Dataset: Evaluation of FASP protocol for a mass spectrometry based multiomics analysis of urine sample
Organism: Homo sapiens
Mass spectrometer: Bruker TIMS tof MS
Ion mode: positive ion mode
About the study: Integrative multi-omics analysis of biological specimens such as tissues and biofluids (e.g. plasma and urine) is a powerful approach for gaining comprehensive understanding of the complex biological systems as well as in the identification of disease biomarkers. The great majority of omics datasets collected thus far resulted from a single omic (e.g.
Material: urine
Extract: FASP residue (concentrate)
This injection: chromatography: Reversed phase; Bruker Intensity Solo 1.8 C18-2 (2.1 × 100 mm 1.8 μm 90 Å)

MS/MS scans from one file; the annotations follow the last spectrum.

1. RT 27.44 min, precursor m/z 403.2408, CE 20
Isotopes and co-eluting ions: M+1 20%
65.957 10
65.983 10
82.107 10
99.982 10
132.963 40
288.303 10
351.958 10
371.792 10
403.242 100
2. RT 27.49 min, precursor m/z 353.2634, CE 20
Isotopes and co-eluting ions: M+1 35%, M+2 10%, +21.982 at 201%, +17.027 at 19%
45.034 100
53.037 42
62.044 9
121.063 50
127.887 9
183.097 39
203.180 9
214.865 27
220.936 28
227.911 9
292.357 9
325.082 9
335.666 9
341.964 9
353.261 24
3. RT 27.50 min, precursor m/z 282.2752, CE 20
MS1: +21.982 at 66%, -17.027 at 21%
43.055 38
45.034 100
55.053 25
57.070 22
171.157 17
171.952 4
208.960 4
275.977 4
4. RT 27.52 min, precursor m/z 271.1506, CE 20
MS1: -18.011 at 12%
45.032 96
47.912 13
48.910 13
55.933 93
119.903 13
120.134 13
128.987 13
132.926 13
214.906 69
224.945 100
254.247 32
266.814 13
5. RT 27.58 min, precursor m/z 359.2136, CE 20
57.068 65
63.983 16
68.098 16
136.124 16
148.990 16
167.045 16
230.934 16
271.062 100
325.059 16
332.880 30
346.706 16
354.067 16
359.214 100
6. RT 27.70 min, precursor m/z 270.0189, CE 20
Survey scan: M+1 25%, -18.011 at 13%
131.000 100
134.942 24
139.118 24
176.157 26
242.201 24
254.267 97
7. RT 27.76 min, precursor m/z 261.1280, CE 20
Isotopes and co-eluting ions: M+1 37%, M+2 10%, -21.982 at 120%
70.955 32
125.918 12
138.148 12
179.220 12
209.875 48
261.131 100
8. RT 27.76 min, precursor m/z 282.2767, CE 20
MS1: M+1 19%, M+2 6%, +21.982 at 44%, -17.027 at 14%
41.038 77 C3H5+
45.032 84 C2H5O+
55.054 89 C4H7+
57.070 100 C4H9+
69.069 66 C5H9+
73.063 53 C4H9O+
83.084 42 C6H11+ (C12H25NO lost)
89.058 44
120.024 10
197.931 10
200.990 10
282.280 48 C18H36NO+ precursor
9. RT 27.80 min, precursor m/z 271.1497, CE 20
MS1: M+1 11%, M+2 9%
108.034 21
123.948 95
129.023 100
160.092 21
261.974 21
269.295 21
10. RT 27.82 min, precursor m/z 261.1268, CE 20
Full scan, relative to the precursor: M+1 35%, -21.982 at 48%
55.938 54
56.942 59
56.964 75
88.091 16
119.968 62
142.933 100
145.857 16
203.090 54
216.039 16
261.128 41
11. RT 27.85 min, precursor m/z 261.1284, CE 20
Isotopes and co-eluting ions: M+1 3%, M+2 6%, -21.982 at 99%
43.018 61 C2H3O+
79.054 47 C6H7+ (C4H15NaO6 lost)
91.953 9
119.089 9
159.808 9
261.130 100 C10H22NaO6+ precursor
12. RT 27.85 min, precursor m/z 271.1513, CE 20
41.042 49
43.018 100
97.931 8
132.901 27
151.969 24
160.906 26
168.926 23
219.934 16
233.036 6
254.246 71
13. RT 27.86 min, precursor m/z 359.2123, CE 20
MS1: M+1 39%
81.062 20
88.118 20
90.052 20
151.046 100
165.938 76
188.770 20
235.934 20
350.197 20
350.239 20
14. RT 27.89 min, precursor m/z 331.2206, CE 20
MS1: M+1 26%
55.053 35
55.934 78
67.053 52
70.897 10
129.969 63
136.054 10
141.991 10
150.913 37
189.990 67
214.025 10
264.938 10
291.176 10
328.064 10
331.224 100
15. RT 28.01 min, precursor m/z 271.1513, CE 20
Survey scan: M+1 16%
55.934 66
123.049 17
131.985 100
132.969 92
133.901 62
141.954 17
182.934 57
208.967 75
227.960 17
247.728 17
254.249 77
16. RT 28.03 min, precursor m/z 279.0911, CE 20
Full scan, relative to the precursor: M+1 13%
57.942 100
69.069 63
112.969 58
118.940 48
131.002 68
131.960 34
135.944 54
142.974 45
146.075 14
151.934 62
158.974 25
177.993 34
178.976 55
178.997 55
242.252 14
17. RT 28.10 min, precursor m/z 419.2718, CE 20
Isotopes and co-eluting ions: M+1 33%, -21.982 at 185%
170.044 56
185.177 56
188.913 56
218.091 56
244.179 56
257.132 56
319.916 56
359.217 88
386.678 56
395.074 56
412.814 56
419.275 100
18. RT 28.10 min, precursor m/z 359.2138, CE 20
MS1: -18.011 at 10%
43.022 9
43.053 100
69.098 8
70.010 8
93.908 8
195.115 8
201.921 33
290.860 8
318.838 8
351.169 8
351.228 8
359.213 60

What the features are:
1 (403.2408): Unknown.
2 (353.2634): No confident match or formula.
3 (282.2752): Unknown.
4 (271.1506): Not annotated.
5 (359.2136): Not annotated.
6 (270.0189): No annotation.
7 (261.1280): Not annotated.
8 (282.2767): Composition C18H36NO+; not identified further.
9 (271.1497): Unknown.
10 (261.1268): No confident match or formula.
11 (261.1284): Likely formula C10H22O6 ([M+Na]+, ion C10H22NaO6+). This ion alone may not settle the call.
12 (271.1513): Unknown.
13 (359.2123): Unassigned.
14 (331.2206): No annotation.
15 (271.1513): Unknown.
16 (279.0911): No annotation.
17 (419.2718): Unknown.
18 (359.2138): No annotation.
